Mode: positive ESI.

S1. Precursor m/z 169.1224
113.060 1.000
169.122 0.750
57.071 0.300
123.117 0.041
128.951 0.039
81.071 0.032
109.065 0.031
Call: C10H17O2+; most likely C10H16O2 as [M+H]+. No structure assigned. tR 6.6 min.
Peak assignments: 57.071 C4H9+; 113.060 C6H9O2+ (loss of C4H8); 123.117 C9H15+ (loss of CH2O2); 169.122 precursor

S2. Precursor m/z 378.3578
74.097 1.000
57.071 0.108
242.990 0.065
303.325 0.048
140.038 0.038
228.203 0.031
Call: No confident match or formula. tR 10.2 min.

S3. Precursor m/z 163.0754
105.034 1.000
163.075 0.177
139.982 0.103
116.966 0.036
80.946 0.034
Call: Composition C10H11O2+; not identified further. Possibly formed in the source. tR 6.8 min.
Peak assignments: 105.034 C7H5O+ (loss of C3H6O); 163.075 precursor

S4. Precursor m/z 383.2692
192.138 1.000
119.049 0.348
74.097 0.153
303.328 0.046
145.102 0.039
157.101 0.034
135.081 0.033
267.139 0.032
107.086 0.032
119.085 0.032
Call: Composition C24H35N2O2+; not identified further. tR 7.0 min.
Peak assignments: 74.097 C4H12N+; 119.049 C8H7O+; 192.138 C12H18NO+

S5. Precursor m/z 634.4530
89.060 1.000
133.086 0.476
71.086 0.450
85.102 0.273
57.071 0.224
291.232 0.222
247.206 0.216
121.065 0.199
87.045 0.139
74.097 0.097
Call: Composition C33H64NO10+; not identified further. tR 10.3 min.
Peak assignments: 57.071 C4H9+; 71.086 C5H11+; 85.102 C6H13+; 87.045 C4H7O2+; 89.060 C4H9O2+; 121.065 C8H9O+; 133.086 C6H13O3+; 247.206 C17H27O+; 291.232 C19H31O2+

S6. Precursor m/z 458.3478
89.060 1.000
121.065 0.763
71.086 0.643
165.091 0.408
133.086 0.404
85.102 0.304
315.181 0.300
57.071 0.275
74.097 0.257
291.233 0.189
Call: Composition C25H48NO6+; not identified further. Likely class: Benzene and substituted derivatives. tR 10.3 min.
Peak assignments: 57.071 C4H9+; 71.086 C5H11+; 85.102 C6H13+; 121.065 C8H9O+; 165.091 C10H13O2+; 315.181 C16H27O6+

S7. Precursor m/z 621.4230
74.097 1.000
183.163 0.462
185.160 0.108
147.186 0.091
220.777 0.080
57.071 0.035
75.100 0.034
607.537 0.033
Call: Not annotated. tR 8.5 min.

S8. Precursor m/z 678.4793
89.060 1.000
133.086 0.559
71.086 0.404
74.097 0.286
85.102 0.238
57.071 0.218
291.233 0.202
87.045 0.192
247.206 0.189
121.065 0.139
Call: Composition C35H68NO11+; not identified further. Likely class: Phenol ethers. tR 10.3 min.
Peak assignments: 57.071 C4H9+; 71.086 C5H11+; 85.102 C6H13+; 87.045 C4H7O2+; 89.060 C4H9O2+; 121.065 C8H9O+; 133.086 C6H13O3+; 247.206 C17H27O+; 291.233 C19H31O2+

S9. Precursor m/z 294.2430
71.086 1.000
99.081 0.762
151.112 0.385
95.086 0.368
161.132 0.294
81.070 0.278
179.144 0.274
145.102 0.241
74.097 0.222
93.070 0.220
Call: Composition C18H32NO2+; not identified further. tR 9.6 min.
Peak assignments: 71.086 C5H11+; 74.097 C4H12N+; 81.070 C6H9+; 93.070 C7H9+; 95.086 C7H11+; 99.081 C6H11O+; 145.102 C11H13+; 151.112 C10H15O+; 161.132 C12H17+; 179.144 C12H19O+

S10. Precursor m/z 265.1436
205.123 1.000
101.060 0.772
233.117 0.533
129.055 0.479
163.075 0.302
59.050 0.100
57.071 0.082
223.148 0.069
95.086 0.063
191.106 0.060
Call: C15H21O4+; most likely C15H20O4 as [M+H]+. No structure assigned. tR 9.7 min.
Peak assignments: 57.071 C4H9+; 59.050 C3H7O+; 95.086 C7H11+; 101.060 C5H9O2+; 129.055 C6H9O3+; 163.075 C10H11O2+; 191.106 C12H15O2+ (loss of C3H6O2); 205.123 C13H17O2+ (loss of C2H4O2); 233.117 C14H17O3+ (loss of CH4O)

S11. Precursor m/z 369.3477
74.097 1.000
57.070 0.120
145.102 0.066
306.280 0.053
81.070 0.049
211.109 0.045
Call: Composition C22H45N2O2+; not identified further. tR 9.9 min.
Peak assignments: 57.070 C4H9+; 74.097 C4H12N+; 81.070 C6H9+; 145.102 C11H13+; 306.280 C20H36NO+ (loss of C2H9NO)

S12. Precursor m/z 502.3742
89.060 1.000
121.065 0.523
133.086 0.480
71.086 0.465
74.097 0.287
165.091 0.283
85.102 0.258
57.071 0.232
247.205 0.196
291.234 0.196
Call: Composition C27H52NO7+; not identified further. Likely class: Benzene and substituted derivatives. tR 10.3 min.
Peak assignments: 57.071 C4H9+; 71.086 C5H11+; 85.102 C6H13+; 121.065 C8H9O+; 165.091 C10H13O2+

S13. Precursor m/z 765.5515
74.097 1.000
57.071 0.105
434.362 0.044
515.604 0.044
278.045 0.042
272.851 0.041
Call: Not annotated. tR 9.7 min.

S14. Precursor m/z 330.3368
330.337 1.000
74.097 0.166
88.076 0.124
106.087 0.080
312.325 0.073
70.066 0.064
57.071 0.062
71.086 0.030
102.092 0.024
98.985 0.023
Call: Composition C20H44NO2+; not identified further. Likely class: Fatty Acyls. tR 9.1 min.
Peak assignments: 57.071 C4H9+; 71.086 C5H11+; 330.337 precursor

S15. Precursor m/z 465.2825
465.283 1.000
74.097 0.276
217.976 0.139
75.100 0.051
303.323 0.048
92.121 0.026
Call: Unassigned. tR 7.9 min.

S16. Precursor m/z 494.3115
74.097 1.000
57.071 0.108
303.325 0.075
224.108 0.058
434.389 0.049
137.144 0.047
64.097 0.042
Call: Composition C27H44NO7+; not identified further. Another ion of the same compound would help confirm this. tR 8.8 min.
Peak assignments: 57.071 C4H9+; 74.097 C4H12N+; 224.108 C15H14NO+

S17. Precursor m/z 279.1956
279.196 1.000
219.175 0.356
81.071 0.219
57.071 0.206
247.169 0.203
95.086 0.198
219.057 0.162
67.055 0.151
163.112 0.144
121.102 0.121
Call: Composition C17H27O3+; not identified further. tR 9.8 min.
Peak assignments: 57.071 C4H9+; 67.055 C5H7+; 81.071 C6H9+; 95.086 C7H11+; 121.102 C9H13+; 163.112 C11H15O+; 219.175 C15H23O+ (loss of C2H4O2); 279.196 precursor

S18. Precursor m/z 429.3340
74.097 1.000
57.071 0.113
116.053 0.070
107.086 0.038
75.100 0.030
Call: Unknown. tR 7.9 min.

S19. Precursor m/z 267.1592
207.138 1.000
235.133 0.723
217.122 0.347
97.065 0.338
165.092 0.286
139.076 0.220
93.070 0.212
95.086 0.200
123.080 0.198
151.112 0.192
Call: Composition C15H23O4+; not identified further. tR 7.0 min.
Peak assignments: 93.070 C7H9+; 95.086 C7H11+; 97.065 C6H9O+; 123.080 C8H11O+; 139.076 C8H11O2+; 151.112 C10H15O+; 165.092 C10H13O2+; 207.138 C13H19O2+ (loss of C2H4O2); 217.122 C14H17O2+ (loss of CH6O2); 235.133 C14H19O3+ (loss of CH4O)

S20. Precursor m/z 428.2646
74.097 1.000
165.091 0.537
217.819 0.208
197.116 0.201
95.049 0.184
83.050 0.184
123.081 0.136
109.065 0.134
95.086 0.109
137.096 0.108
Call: Composition C22H38NO7+; not identified further. tR 7.8 min.
Peak assignments: 74.097 C4H12N+; 83.050 C5H7O+; 95.049 C6H7O+; 95.086 C7H11+; 109.065 C7H9O+; 123.081 C8H11O+; 137.096 C9H13O+; 165.091 C10H13O2+

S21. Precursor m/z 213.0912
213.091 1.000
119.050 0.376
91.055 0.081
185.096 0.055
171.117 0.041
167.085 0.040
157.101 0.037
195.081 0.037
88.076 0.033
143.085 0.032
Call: Composition C14H13O2+; not identified further. tR 7.5 min.
Structure candidates for C14H12O2 [M+H]+, most likely first: stilbene-4,4'-diol, Oc1ccc(C=Cc2ccc(O)cc2)cc1: 0.23; not listed: 0.77
Peak assignments: 91.055 C7H7+; 119.050 C8H7O+ (loss of C6H6O); 143.085 C11H11+ (loss of C3H2O2); 157.101 C12H13+ (loss of C2O2); 167.085 C13H11+ (loss of CH2O2); 185.096 C13H13O+ (loss of CO); 195.081 C14H11O+ (loss of H2O); 213.091 precursor

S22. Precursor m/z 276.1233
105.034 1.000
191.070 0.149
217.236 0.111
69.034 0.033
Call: Composition C15H18NO4+; not identified further. tR 7.7 min.
Peak assignments: 105.034 C7H5O+; 191.070 C11H11O3+ (loss of C4H7NO)

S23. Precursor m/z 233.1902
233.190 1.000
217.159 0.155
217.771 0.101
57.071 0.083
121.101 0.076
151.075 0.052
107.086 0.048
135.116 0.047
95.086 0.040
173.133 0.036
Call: Composition C16H25O+; not identified further. tR 10.3 min.
Structure candidates for C16H26O2 [M+H-H2O]+, most likely first: Sclareolide, CC1(C)CCCC2(C)C1CCC1(C)OC(=O)CC12: 0.12; not listed: 0.88
Peak assignments: 57.071 C4H9+; 95.086 C7H11+; 107.086 C8H11+; 121.101 C9H13+; 135.116 C10H15+ (loss of C6H10O); 173.133 C13H17+ (loss of C3H8O); 217.159 C15H21O+ (loss of CH4); 233.190 precursor

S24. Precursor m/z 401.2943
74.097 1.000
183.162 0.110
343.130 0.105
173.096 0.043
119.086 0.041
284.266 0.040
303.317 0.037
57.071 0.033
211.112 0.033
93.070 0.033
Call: No confident match or formula. tR 9.4 min.

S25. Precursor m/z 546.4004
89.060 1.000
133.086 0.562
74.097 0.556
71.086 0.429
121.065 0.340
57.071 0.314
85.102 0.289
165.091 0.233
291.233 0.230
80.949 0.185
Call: Composition C29H56NO8+; not identified further. Likely class: Phenol ethers. tR 10.3 min.
Peak assignments: 57.071 C4H9+; 71.086 C5H11+; 85.102 C6H13+; 121.065 C8H9O+; 165.091 C10H13O2+; 291.233 C19H31O2+

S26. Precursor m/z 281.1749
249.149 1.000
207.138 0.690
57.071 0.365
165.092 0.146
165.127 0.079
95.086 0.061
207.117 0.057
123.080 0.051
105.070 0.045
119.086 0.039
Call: Composition C16H25O4+; not identified further. tR 9.0 min.
Peak assignments: 57.071 C4H9+; 95.086 C7H11+; 105.070 C8H9+; 123.080 C8H11O+; 165.092 C10H13O2+; 165.127 C11H17O+; 207.138 C13H19O2+ (loss of C3H6O2); 249.149 C15H21O3+ (loss of CH4O)

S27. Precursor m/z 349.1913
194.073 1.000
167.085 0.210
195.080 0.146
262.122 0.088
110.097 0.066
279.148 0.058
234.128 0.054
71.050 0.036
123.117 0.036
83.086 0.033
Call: Composition C22H25N2O2+; not identified further. tR 9.1 min.
Peak assignments: 110.097 C7H12N+; 167.085 C13H11+; 194.073 C14H10O+•; 195.080 C14H11O+; 234.128 C17H16N+

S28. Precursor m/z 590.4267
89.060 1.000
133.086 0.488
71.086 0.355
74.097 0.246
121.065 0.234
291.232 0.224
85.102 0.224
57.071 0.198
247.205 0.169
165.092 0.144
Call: Composition C31H60NO9+; not identified further. Likely class: Phenol ethers. tR 10.3 min.
Peak assignments: 57.071 C4H9+; 71.086 C5H11+; 85.102 C6H13+; 121.065 C8H9O+; 165.092 C10H13O2+

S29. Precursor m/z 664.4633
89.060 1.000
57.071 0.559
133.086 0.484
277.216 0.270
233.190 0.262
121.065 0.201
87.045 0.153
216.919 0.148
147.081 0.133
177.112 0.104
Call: C34H66NO11+; most likely C34H62O11 as [M+NH4]+. No structure assigned. tR 10.0 min.
Structure candidates for C34H62O11 [M+NH4]+, most likely first: Oxtoxynol-10, CC(C)(C)CC(C)(C)c1ccc(OCCOCCOCCOCCOCCOCCOCCOCCOCCOCCO)cc1: 0.48; CCCCCCCCc1ccc(OCCOCCOCCOCCOCCOCCOCCOCCOCCOCCO)cc1: 0.10; not listed: 0.42
Peak assignments: 57.071 C4H9+; 87.045 C4H7O2+; 89.060 C4H9O2+; 121.065 C8H9O+; 133.086 C6H13O3+; 147.081 C10H11O+; 177.112 C8H17O4+; 233.190 C16H25O+; 277.216 C18H29O2+

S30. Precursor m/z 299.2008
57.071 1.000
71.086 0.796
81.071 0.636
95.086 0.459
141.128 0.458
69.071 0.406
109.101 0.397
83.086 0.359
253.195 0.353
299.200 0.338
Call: Composition C20H27O2+; not identified further. tR 10.1 min.
Peak assignments: 57.071 C4H9+; 69.071 C5H9+; 71.086 C5H11+; 81.071 C6H9+; 83.086 C6H11+; 95.086 C7H11+; 109.101 C8H13+; 141.128 C9H17O+; 253.195 C19H25+ (loss of CH2O2); 299.200 precursor

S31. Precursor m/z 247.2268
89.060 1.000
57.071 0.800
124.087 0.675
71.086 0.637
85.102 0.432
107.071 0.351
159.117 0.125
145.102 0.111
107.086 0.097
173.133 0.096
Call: C14H31O3+; most likely C14H30O3 as [M+H]+. No structure assigned. Likely class: Organooxygen compounds. tR 10.0 min.
Structure candidates for C14H30O3 [M+H]+, most likely first: 2-(2-decoxyethoxy)ethanol, CCCCCCCCCCOCCOCCO: 0.41; not listed: 0.59
Peak assignments: 57.071 C4H9+; 71.086 C5H11+; 85.102 C6H13+; 107.071 C4H11O3+; 107.086 C8H11+

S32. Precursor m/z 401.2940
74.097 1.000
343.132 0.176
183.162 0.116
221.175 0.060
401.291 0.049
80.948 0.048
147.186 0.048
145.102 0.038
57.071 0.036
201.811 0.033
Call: Unassigned. tR 9.5 min.

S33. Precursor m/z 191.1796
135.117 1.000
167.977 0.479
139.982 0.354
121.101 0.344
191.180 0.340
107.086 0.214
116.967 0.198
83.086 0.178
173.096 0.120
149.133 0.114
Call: Composition C14H23+; not identified further. tR 8.8 min.
Peak assignments: 83.086 C6H11+; 107.086 C8H11+ (loss of C6H12); 121.101 C9H13+ (loss of C5H10); 135.117 C10H15+ (loss of C4H8); 149.133 C11H17+ (loss of C3H6); 191.180 precursor

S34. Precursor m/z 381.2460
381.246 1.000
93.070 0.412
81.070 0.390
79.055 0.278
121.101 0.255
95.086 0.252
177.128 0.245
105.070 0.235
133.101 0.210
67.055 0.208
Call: Formula only (level 4): ion C22H37O3S+; adduct uncertain. tR 6.4 min.
Peak assignments: 67.055 C5H7+; 79.055 C6H7+; 81.070 C6H9+; 93.070 C7H9+; 95.086 C7H11+; 105.070 C8H9+; 121.101 C9H13+; 133.101 C10H13+; 177.128 C12H17O+; 381.246 precursor

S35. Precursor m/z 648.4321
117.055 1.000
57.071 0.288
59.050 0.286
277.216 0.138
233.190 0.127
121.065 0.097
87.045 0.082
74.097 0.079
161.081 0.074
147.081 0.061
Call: C33H62NO11+; most likely C33H58O11 as [M+NH4]+. No structure assigned. Likely class: Benzene and substituted derivatives. tR 10.3 min.
Structure candidates for C33H58O11 [M+NH4]+, most likely first: COC(=O)COCCOCCOCCOCCOCCOCCOCCOCCOc1ccc(C(C)(C)CC(C)(C)C)cc1 (in silico): 0.19; CCCCCCCCc1ccc(OCCOCCOCCOCCOCCOCCOCCOCCOCC(=O)OC)cc1: 0.04; not listed: 0.77
Peak assignments: 57.071 C4H9+; 59.050 C3H7O+; 87.045 C4H7O2+; 117.055 C5H9O3+; 121.065 C8H9O+; 147.081 C10H11O+; 161.081 C7H13O4+; 233.190 C16H25O+; 277.216 C18H29O2+

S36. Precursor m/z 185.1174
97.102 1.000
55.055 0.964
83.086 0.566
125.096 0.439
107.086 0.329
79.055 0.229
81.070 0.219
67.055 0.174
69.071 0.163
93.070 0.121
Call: Composition C10H17O3+; not identified further. tR 8.5 min.
Structure candidates for C10H18O4 [M+H-H2O]+, most likely first: COC(=O)CCCCCCCC(=O)O: 0.22; Sebacic acid, O=C(O)CCCCCCCCC(=O)O: 0.04; not listed: 0.74
Peak assignments: 55.055 C4H7+; 67.055 C5H7+; 69.071 C5H9+; 79.055 C6H7+; 81.070 C6H9+; 83.086 C6H11+; 93.070 C7H9+ (loss of C3H8O3); 97.102 C7H13+ (loss of C3H4O3); 107.086 C8H11+ (loss of C2H6O3); 125.096 C8H13O+ (loss of C2H4O2)

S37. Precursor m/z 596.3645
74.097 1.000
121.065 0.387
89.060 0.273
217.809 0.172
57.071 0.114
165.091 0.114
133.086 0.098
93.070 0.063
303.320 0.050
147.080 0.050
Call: Composition C28H54NO12+; not identified further. Likely class: Phenol ethers. tR 6.5 min.
Peak assignments: 57.071 C4H9+; 89.060 C4H9O2+; 93.070 C7H9+; 121.065 C8H9O+; 133.086 C6H13O3+; 147.080 C10H11O+; 165.091 C10H13O2+

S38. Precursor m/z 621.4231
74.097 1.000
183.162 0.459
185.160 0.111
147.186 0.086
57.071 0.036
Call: No annotation. tR 9.6 min.

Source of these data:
Source given for the study: environmental samples
Instrument: Q Exactive HF
Preparation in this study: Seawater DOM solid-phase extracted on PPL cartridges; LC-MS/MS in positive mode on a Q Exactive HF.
Extract: PPL solid-phase extraction
Method: LC-MS/MS positive mode, Q Exactive HF
Setting: incubation experiment E2
Material: seawater dissolved organic matter
Title: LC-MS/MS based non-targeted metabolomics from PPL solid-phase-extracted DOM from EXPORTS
